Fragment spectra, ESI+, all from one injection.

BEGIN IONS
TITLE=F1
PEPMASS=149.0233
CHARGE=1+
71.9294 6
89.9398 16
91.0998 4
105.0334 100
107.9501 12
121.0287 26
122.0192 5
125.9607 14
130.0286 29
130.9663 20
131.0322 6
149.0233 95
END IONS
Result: Composition C8H5O3+; not identified further. tR 113 s.
Annotated peaks: 149.0233 C8H5O3+ (precursor) | 121.0287 C7H5O2+ (loss of CO) | 105.0334 C7H5O+ (loss of CO2)

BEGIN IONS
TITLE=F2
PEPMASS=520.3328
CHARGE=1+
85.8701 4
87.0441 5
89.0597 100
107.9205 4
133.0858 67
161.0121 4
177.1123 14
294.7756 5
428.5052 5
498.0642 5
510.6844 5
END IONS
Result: Best structure, with high confidence: undecaethylene glycol, OCCOCCOCCOCCOCCOCCOCCOCCOCCOCCOCCO (C22H46O12, [M+NH4]+). Class: Organooxygen compounds. tR 119 s.
Annotated peaks: 177.1123 C8H17O4+ | 133.0858 C6H13O3+ | 89.0597 C4H9O2+ | 87.0441 C4H7O2+
Possible structures for C22H46O12 [M+NH4]+ (probability): undecaethylene glycol, OCCOCCOCCOCCOCCOCCOCCOCCOCCOCCOCCO (94%) | other (6%)

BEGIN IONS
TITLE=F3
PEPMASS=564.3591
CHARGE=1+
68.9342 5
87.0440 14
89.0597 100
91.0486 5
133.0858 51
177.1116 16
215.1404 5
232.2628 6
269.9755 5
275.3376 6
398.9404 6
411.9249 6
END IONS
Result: Best structure, with high confidence: dodecaethylene glycol, OCCOCCOCCOCCOCCOCCOCCOCCOCCOCCOCCOCCO (C24H50O13, [M+NH4]+). Class: Organooxygen compounds. tR 120 s.
Annotated peaks: 177.1116 C8H17O4+ | 133.0858 C6H13O3+ | 89.0597 C4H9O2+ | 87.0440 C4H7O2+
Possible structures for C24H50O13 [M+NH4]+ (probability): dodecaethylene glycol, OCCOCCOCCOCCOCCOCCOCCOCCOCCOCCOCCOCCO (94%) | other (6%)

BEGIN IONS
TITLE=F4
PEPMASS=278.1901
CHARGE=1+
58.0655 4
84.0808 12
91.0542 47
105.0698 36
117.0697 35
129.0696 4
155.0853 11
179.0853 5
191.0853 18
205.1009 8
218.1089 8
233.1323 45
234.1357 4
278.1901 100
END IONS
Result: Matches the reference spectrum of Amitriptyline. Formula C20H23N, ion [M+H]+, structure CN(C)CCC=C1c2ccccc2CCc2ccccc21. tR 134 s.
Annotated peaks: 278.1901 C20H24N+ (precursor) | 233.1323 C18H17+ (loss of C2H7N) | 218.1089 C17H14+• | 205.1009 C16H13+ (loss of C4H11N) | 191.0853 C15H11+ (loss of C5H13N) | 179.0853 C14H11+ (loss of C6H13N) | 155.0853 C12H11+ | 129.0696 C10H9+ | 117.0697 C9H9+ | 105.0698 C8H9+ | 91.0542 C7H7+ benzyl/tropylium | 84.0808 C5H10N+ | 58.0655 C3H8N+ dimethyliminium

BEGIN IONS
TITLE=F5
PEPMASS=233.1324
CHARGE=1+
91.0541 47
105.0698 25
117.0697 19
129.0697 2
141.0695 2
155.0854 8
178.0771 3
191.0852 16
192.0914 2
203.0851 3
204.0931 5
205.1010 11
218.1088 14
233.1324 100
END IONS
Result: Composition C18H17+; not identified further. tR 135 s.
Annotated peaks: 233.1324 C18H17+ (precursor) | 218.1088 C17H14+• | 205.1010 C16H13+ (loss of C2H4) | 204.0931 C16H12+• | 203.0851 C16H11+ (loss of C2H6) | 191.0852 C15H11+ (loss of C3H6) | 155.0854 C12H11+ (loss of C6H6) | 129.0697 C10H9+ | 117.0697 C9H9+ | 105.0698 C8H9+ | 91.0541 C7H7+

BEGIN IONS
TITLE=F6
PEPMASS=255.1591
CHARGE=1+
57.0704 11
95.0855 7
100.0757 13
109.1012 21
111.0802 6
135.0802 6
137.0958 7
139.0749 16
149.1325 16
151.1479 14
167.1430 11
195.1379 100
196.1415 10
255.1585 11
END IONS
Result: Composition C14H23O4+; not identified further. tR 141 s.
Annotated peaks: 255.1585 C14H23O4+ (precursor) | 195.1379 C12H19O2+ (loss of C2H4O2) | 167.1430 C11H19O+ (loss of C3H4O3) | 151.1479 C11H19+ | 149.1325 C11H17+ | 139.0749 C8H11O2+ | 137.0958 C9H13O+ | 135.0802 C9H11O+ | 111.0802 C7H11O+ | 109.1012 C8H13+ | 95.0855 C7H11+ | 57.0704 C4H9+

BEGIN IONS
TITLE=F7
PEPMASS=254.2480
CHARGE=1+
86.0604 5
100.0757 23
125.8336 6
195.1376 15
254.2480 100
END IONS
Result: Composition C16H32NO+; not identified further. tR 142 s.
Annotated peaks: 254.2480 C16H32NO+ (precursor) | 100.0757 C5H10NO+ | 86.0604 C4H8NO+

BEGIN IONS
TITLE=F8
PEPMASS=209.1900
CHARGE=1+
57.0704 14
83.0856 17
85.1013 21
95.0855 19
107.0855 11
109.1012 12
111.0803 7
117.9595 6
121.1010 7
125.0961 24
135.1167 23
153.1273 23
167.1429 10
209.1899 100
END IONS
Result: Composition C14H25O+; not identified further. tR 146 s.
Annotated peaks: 209.1899 C14H25O+ (precursor) | 167.1429 C11H19O+ (loss of C3H6) | 153.1273 C10H17O+ (loss of C4H8) | 135.1167 C10H15+ (loss of C4H10O) | 125.0961 C8H13O+ (loss of C6H12) | 121.1010 C9H13+ (loss of C5H12O) | 111.0803 C7H11O+ (loss of C7H14) | 109.1012 C8H13+ | 107.0855 C8H11+ | 95.0855 C7H11+ | 85.1013 C6H13+ | 83.0856 C6H11+ | 57.0704 C4H9+
Possible structures for C14H26O2 [M+H-H2O]+ (probability): 2,4,7,9-Tetramethyl-5-decyne-4,7-diol, CC(C)CC(C)(O)C#CC(C)(O)CC(C)C (30%) | other (70%)

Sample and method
Mass spectrometer: Q Exactive
Run details: run type: blank; method: C18 reversed-phase, positive mode, Q Exactive DDA
Data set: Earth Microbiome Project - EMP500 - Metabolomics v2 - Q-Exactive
